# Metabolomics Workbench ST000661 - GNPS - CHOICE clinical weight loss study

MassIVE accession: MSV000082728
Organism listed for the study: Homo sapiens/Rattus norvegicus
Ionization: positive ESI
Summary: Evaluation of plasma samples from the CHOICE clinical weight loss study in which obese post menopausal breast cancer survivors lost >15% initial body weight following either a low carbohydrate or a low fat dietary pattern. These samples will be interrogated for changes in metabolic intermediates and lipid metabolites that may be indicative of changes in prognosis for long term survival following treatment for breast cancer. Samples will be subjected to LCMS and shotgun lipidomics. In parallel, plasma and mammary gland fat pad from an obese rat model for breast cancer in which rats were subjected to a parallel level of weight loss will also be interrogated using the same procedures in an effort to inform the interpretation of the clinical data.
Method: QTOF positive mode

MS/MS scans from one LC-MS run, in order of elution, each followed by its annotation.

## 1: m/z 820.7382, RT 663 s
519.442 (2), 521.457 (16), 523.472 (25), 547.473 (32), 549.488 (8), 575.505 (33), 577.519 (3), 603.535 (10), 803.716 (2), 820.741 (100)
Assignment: Lipid: TG 48:2 (C51H94O6, [M+NH4]+).
Assigned peaks: 519.442 C33H59O4+; 521.457 C33H61O4+; 523.472 C33H63O4+; 547.473 C35H63O4+; 549.488 C35H65O4+; 575.505 C37H67O4+; 577.519 C37H69O4+; 603.535 C39H71O4+; 803.716 C51H95O6+ (NH3 lost); 820.741 precursor

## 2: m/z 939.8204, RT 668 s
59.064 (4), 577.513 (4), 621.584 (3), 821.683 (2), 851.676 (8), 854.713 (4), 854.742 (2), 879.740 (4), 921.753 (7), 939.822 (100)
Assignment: Unknown.

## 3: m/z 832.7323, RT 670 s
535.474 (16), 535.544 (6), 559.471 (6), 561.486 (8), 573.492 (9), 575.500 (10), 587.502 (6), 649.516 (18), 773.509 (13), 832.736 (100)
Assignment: No annotation.

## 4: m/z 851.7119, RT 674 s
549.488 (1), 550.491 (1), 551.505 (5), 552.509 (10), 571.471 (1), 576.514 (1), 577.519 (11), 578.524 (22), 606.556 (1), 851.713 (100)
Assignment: Ion formula probably C53H96NaO6+.

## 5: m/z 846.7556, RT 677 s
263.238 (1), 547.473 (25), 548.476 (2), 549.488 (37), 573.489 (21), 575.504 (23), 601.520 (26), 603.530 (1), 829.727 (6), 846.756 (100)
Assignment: triacylglycerol; TG 50:3; C53H96O6; [M+NH4]+. Sum composition; the individual chains are not resolved.
Assigned peaks: 547.473 C35H63O4+; 549.488 C35H65O4+; 573.489 C37H65O4+; 575.504 C37H67O4+; 601.520 C39H69O4+; 829.727 C53H97O6+ (NH3 lost); 846.756 precursor

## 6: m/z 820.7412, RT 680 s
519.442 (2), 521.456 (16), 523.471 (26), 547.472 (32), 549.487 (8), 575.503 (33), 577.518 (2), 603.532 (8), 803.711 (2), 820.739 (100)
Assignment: Lipid: TG 48:2 (C51H94O6, [M+NH4]+). Only the total of carbons and double bonds is known.
Assigned peaks: 519.442 C33H59O4+; 521.456 C33H61O4+; 523.471 C33H63O4+; 547.472 C35H63O4+; 549.487 C35H65O4+; 575.503 C37H67O4+; 577.518 C37H69O4+; 603.532 C39H71O4+; 803.711 C51H95O6+ (NH3 lost); 820.739 precursor
